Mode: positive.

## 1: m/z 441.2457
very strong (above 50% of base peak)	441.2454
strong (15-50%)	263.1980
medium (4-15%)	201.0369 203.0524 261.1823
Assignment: C21H38NaO8+; most likely C21H38O8 as [M+Na]+. No structure assigned. Eluted at 4.9 min.
Peaks:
  441.2454: precursor
  263.1980: C15H28NaO2+
  261.1823: C15H26NaO2+
  203.0524: C6H12NaO6+
  201.0369: C6H10NaO6+

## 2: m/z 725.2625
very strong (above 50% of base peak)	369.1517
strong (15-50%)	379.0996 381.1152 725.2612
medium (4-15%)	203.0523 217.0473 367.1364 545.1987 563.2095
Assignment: C32H46NaO17+; most likely C32H46O17 as [M+Na]+. No structure assigned. Eluted at 4.9 min.
Peaks:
  725.2612: precursor
  563.2095: C26H36NaO12+
  545.1987: C26H34NaO11+
  381.1152: C16H22NaO9+
  379.0996: C16H20NaO9+
  369.1517: C16H26NaO8+
  367.1364: C16H24NaO8+
  217.0473: C10H10NaO4+
  203.0523: C6H12NaO6+

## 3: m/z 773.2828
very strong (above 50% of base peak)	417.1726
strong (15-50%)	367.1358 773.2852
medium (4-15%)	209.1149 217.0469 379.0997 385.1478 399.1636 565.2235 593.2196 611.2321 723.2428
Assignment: Not annotated. Eluted at 4.9 min.

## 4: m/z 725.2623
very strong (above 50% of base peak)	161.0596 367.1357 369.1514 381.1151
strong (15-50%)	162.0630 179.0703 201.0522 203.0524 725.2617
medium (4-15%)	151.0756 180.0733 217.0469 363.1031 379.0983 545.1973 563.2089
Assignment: C32H46NaO17+; most likely C32H46O17 as [M+Na]+. No structure assigned. Class: Prenol lipids. Eluted at 4.9 min.
Peaks:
  725.2617: precursor
  563.2089: C26H36NaO12+
  545.1973: C26H34NaO11+
  381.1151: C16H22NaO9+
  379.0983: C25H15O4+
  369.1514: C16H26NaO8+
  367.1357: C16H24NaO8+
  363.1031: C25H15O3+
  217.0469: C10H10NaO4+
  203.0524: C6H12NaO6+
  201.0522: C10H10NaO3+
  179.0703: C10H11O3+
  161.0596: C10H9O2+
  151.0756: C9H11O2+

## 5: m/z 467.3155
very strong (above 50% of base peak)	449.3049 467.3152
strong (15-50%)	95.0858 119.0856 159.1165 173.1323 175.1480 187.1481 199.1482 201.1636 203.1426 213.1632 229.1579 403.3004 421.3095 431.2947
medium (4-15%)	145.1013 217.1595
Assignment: The ion is C30H43O4+. Eluted at 5.0 min.
Peaks:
  467.3152: precursor
  449.3049: C30H41O3+ loss of H2O
  431.2947: C30H39O2+ loss of 2 H2O
  421.3095: C29H41O2+ loss of CH2O2
  403.3004: C29H39O+ loss of CH2O2 + H2O
  229.1579: C16H21O+
  217.1595: C15H21O+
  213.1632: C16H21+
  203.1426: C14H19O+
  201.1636: C15H21+
  199.1482: C15H19+
  187.1481: C14H19+
  175.1480: C13H19+
  173.1323: C13H17+
  159.1165: C12H15+
  145.1013: C11H13+
  119.0856: C9H11+
  95.0858: C7H11+

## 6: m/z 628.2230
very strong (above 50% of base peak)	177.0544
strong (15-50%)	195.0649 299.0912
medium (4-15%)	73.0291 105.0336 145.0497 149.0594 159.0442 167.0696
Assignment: C28H38NO15+; most likely C28H34O15 as [M+NH4]+. No structure assigned. Eluted at 4.9 min.
Peaks:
  299.0912: C17H15O5+
  195.0649: C10H11O4+
  177.0544: C10H9O3+
  167.0696: C9H11O3+
  159.0442: C10H7O2+
  149.0594: C9H9O2+
  145.0497: C6H9O4+
  105.0336: C7H5O+
  73.0291: C3H5O2+

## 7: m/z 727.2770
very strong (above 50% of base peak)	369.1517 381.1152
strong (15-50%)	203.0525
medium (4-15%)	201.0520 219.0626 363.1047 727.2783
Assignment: C32H48NaO17+; most likely C32H48O17 as [M+Na]+. No structure assigned. Class: Prenol lipids. Eluted at 4.8 min.
Peaks:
  727.2783: precursor
  381.1152: C16H22NaO9+
  369.1517: C16H26NaO8+
  363.1047: C16H20NaO8+
  219.0626: C10H12NaO4+
  203.0525: C6H12NaO6+
  201.0520: C10H10NaO3+

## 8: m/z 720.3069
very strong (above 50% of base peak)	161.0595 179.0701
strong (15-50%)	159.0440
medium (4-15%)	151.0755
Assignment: C32H50NO17+; most likely C32H46O17 as [M+NH4]+. No structure assigned. Class: Prenol lipids. Eluted at 4.9 min.
Peaks:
  179.0701: C10H11O3+
  161.0595: C10H9O2+
  159.0440: C10H7O2+
  151.0755: C9H11O2+

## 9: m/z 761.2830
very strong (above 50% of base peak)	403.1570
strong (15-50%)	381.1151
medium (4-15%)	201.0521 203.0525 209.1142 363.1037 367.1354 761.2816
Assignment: C32H50NaO19+; most likely C32H50O19 as [M+Na]+. No structure assigned. Eluted at 4.8 min.
Peaks:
  761.2816: precursor
  403.1570: C16H28NaO10+
  381.1151: C16H22NaO9+
  367.1354: C16H24NaO8+
  209.1142: C10H18NaO3+
  203.0525: C6H12NaO6+
  201.0521: C10H10NaO3+

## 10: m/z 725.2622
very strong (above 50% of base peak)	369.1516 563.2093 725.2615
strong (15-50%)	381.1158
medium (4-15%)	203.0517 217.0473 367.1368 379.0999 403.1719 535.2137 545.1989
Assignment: C32H46NaO17+; most likely C32H46O17 as [M+Na]+. No structure assigned. Eluted at 4.8 min.
Peaks:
  725.2615: precursor
  563.2093: C26H36NaO12+
  545.1989: C26H34NaO11+
  535.2137: C25H36NaO11+
  403.1719: C20H28NaO7+
  381.1158: C16H22NaO9+
  379.0999: C16H20NaO9+
  369.1516: C16H26NaO8+
  367.1368: C16H24NaO8+
  217.0473: C10H10NaO4+

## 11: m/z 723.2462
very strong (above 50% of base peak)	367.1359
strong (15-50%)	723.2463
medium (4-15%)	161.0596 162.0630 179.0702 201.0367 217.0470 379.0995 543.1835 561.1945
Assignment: C32H44NaO17+; most likely C32H44O17 as [M+Na]+. No structure assigned. Class: Prenol lipids. Eluted at 4.7 min.
Peaks:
  723.2463: precursor
  561.1945: C26H34NaO12+
  543.1835: C26H32NaO11+
  379.0995: C16H20NaO9+
  367.1359: C16H24NaO8+
  217.0470: C10H10NaO4+
  201.0367: C6H10NaO6+
  179.0702: C10H11O3+
  161.0596: C10H9O2+

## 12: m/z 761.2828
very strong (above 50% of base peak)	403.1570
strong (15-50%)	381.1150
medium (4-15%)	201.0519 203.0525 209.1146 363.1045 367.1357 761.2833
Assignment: C32H50NaO19+; most likely C32H50O19 as [M+Na]+. No structure assigned. Eluted at 4.8 min.
Peaks:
  761.2833: precursor
  403.1570: C16H28NaO10+
  381.1150: C16H22NaO9+
  367.1357: C16H24NaO8+
  363.1045: C16H20NaO8+
  209.1146: C10H18NaO3+
  203.0525: C6H12NaO6+
  201.0519: C10H10NaO3+

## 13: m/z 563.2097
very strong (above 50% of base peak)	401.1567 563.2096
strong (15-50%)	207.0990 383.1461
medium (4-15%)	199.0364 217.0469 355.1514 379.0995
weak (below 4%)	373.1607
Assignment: C26H36NaO12+; most likely C26H36O12 as [M+Na]+. No structure assigned. Class: Prenol lipids. Eluted at 5.0 min.
Peaks:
  563.2096: precursor
  401.1567: C20H26NaO7+
  383.1461: C20H24NaO6+
  379.0995: C16H20NaO9+
  373.1607: C19H26NaO6+
  355.1514: C19H24NaO5+
  217.0469: C10H10NaO4+
  207.0990: C10H16NaO3+
  199.0364: C10H8NaO3+
Ranked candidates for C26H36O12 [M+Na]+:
  C=CC1C(OC2OC(CO)C(O)C(O)C2O)OC=C2C(=O)OC(OC(=O)C(C)=CCCC(C)=CCO)CC21 0.18
  CC(=CCO)CCC=C(C)C(=O)OCC1=CCC2(O)C(C=O)=COC(OC3OC(CO)C(O)C(O)C3O)C12 (in silico) 0.12
  Menthiafolin, C=CC1C(OC2OC(CO)C(O)C(O)C2O)OC=C2C(=O)OC(OC(=O)C(C)=CCCC(C)(O)C=C)CC21 0.04
  other 0.66

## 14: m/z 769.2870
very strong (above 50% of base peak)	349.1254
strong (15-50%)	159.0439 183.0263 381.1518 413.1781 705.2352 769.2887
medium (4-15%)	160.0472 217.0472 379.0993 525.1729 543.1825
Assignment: No confident match or formula. Eluted at 4.9 min.

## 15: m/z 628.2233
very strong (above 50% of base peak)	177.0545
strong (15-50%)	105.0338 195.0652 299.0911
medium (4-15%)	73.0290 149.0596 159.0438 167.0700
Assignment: C28H38NO15+; most likely C28H34O15 as [M+NH4]+. No structure assigned. Eluted at 4.9 min.
Peaks:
  299.0911: C17H15O5+
  195.0652: C10H11O4+
  177.0545: C10H9O3+
  167.0700: C9H11O3+
  159.0438: C10H7O2+
  149.0596: C9H9O2+
  105.0338: C7H5O+
  73.0290: C3H5O2+

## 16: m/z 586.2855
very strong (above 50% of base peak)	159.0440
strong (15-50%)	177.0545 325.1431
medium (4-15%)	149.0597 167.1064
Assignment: C28H44NO12+; most likely C28H40O12 as [M+NH4]+. No structure assigned. Eluted at 5.0 min.
Peaks:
  177.0545: C10H9O3+
  167.1064: C10H15O2+
  159.0440: C10H7O2+
  149.0597: C9H9O2+

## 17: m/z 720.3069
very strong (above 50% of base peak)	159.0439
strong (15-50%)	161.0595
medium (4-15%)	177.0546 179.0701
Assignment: C32H50NO17+; most likely C32H46O17 as [M+NH4]+. No structure assigned. Class: Prenol lipids. Eluted at 4.9 min.
Peaks:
  179.0701: C10H11O3+
  177.0546: C10H9O3+
  161.0595: C10H9O2+
  159.0439: C10H7O2+

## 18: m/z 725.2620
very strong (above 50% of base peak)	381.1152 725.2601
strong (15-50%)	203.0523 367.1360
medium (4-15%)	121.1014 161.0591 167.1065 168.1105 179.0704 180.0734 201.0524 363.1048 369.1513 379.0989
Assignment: C32H46NaO17+; most likely C32H46O17 as [M+Na]+. No structure assigned. Class: Prenol lipids. Eluted at 5.0 min.
Peaks:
  725.2601: precursor
  381.1152: C16H22NaO9+
  369.1513: C16H26NaO8+
  367.1360: C16H24NaO8+
  363.1048: C16H20NaO8+
  203.0523: C6H12NaO6+
  201.0524: C10H10NaO3+
  179.0704: C10H11O3+
  167.1065: C10H15O2+
  161.0591: C10H9O2+
  121.1014: C9H13+

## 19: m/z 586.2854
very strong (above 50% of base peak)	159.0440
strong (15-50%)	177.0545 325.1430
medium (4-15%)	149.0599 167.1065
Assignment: C28H44NO12+; most likely C28H40O12 as [M+NH4]+. No structure assigned. Eluted at 5.0 min.
Peaks:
  177.0545: C10H9O3+
  167.1065: C10H15O2+
  159.0440: C10H7O2+
  149.0599: C9H9O2+

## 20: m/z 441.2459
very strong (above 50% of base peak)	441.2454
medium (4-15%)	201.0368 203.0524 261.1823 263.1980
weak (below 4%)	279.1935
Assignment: C21H38NaO8+; most likely C21H38O8 as [M+Na]+. No structure assigned. Eluted at 4.9 min.
Peaks:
  441.2454: precursor
  279.1935: C15H28NaO3+
  263.1980: C15H28NaO2+
  261.1823: C15H26NaO2+
  203.0524: C6H12NaO6+
  201.0368: C6H10NaO6+

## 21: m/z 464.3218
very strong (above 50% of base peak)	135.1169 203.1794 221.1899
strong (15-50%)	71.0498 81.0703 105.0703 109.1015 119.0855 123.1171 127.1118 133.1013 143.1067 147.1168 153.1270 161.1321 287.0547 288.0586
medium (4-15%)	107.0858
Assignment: C23H46NO8+; most likely C23H42O8 as [M+NH4]+. No structure assigned. Eluted at 4.9 min.
Peaks:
  221.1899: C15H25O+
  203.1794: C15H23+
  161.1321: C12H17+
  153.1270: C10H17O+
  147.1168: C11H15+
  143.1067: C8H15O2+
  135.1169: C10H15+
  133.1013: C10H13+
  127.1118: C8H15O+
  123.1171: C9H15+
  119.0855: C9H11+
  109.1015: C8H13+
  107.0858: C8H11+
  105.0703: C8H9+
  81.0703: C6H9+
  71.0498: C4H7O+

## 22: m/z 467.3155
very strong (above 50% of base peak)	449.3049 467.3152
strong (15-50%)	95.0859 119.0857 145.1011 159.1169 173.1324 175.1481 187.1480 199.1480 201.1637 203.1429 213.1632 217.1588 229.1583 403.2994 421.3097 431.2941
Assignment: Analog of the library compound (C=C(C)C1CCC2(C(=O)O)CCC3(C)C(CCC4C5(C)CCC(=O)C(C)(C)C5C(O)CC43C)C12); mass difference -4.0313, -H4. That gives C30H42O4 ([M+H]+). The formula is firmer than the structure. Eluted at 5.0 min.
Peaks:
  467.3152: precursor
  449.3049: C30H41O3+ loss of H2O
  431.2941: C30H39O2+ loss of 2 H2O
  403.2994: C29H39O+ loss of CH2O2 + H2O
  217.1588: C15H21O+
  213.1632: C16H21+
  201.1637: C15H21+
  199.1480: C15H19+
  187.1480: C14H19+
  175.1481: C13H19+
  173.1324: C13H17+
  159.1169: C12H15+
  145.1011: C11H13+
  119.0857: C9H11+
  95.0859: C7H11+

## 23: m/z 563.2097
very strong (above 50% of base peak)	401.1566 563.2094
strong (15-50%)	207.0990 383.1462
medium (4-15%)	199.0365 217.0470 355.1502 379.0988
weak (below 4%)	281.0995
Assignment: C26H36NaO12+; most likely C26H36O12 as [M+Na]+. No structure assigned. Class: Prenol lipids. Eluted at 5.0 min.
Peaks:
  563.2094: precursor
  401.1566: C20H26NaO7+
  383.1462: C20H24NaO6+
  379.0988: C16H20NaO9+
  355.1502: C19H24NaO5+
  281.0995: C12H18NaO6+
  217.0470: C10H10NaO4+
  207.0990: C10H16NaO3+
  199.0365: C10H8NaO3+
Ranked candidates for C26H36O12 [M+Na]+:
  C=CC1C(OC2OC(CO)C(O)C(O)C2O)OC=C2C(=O)OC(OC(=O)C(C)=CCCC(C)=CCO)CC21 0.18
  CC(=CCO)CCC=C(C)C(=O)OCC1=CCC2(O)C(C=O)=COC(OC3OC(CO)C(O)C(O)C3O)C12 (in silico) 0.12
  Menthiafolin, C=CC1C(OC2OC(CO)C(O)C(O)C2O)OC=C2C(=O)OC(OC(=O)C(C)=CCCC(C)(O)C=C)CC21 0.04
  other 0.66

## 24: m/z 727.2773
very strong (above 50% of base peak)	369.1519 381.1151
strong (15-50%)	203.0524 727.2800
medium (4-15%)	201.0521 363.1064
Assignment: C32H48NaO17+; most likely C32H48O17 as [M+Na]+. No structure assigned. Class: Prenol lipids. Eluted at 4.8 min.
Peaks:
  727.2800: precursor
  381.1151: C16H22NaO9+
  369.1519: C16H26NaO8+
  203.0524: C6H12NaO6+
  201.0521: C10H10NaO3+

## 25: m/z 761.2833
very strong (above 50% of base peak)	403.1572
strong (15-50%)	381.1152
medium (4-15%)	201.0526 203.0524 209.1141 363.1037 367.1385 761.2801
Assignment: C32H50NaO19+; most likely C32H50O19 as [M+Na]+. No structure assigned. Eluted at 4.9 min.
Peaks:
  761.2801: precursor
  403.1572: C16H28NaO10+
  381.1152: C16H22NaO9+
  209.1141: C10H18NaO3+
  203.0524: C6H12NaO6+
  201.0526: C10H10NaO3+

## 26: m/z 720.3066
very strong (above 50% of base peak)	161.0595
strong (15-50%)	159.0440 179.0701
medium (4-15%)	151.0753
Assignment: C32H50NO17+; most likely C32H46O17 as [M+NH4]+. No structure assigned. Class: Prenol lipids. Eluted at 4.9 min.
Peaks:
  179.0701: C10H11O3+
  161.0595: C10H9O2+
  159.0440: C10H7O2+
  151.0753: C9H11O2+

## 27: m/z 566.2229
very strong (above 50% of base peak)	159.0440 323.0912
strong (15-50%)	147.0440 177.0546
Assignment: Unknown. Eluted at 4.8 min.

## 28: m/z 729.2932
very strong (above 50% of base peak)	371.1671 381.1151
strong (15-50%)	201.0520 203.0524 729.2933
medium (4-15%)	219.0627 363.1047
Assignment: C32H50NaO17+; most likely C32H50O17 as [M+Na]+. No structure assigned. Eluted at 4.9 min.
Peaks:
  729.2933: precursor
  381.1151: C16H22NaO9+
  371.1671: C16H28NaO8+
  363.1047: C16H20NaO8+
  219.0627: C10H12NaO4+
  203.0524: C6H12NaO6+
  201.0520: C10H10NaO3+

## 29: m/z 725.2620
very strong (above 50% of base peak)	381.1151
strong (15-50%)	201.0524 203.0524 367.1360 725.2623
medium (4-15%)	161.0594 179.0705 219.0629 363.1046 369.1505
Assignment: C32H46NaO17+; most likely C32H46O17 as [M+Na]+. No structure assigned. Class: Prenol lipids. Eluted at 4.9 min.
Peaks:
  725.2623: precursor
  381.1151: C16H22NaO9+
  367.1360: C16H24NaO8+
  363.1046: C16H20NaO8+
  219.0629: C10H12NaO4+
  203.0524: C6H12NaO6+
  201.0524: C10H10NaO3+
  179.0705: C10H11O3+
  161.0594: C10H9O2+

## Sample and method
Sample origin: Rotheca myricoides
Acquired on: Orbitrap Fusion
Setting: botanical garden, adult live plants
Material: leaf
Title: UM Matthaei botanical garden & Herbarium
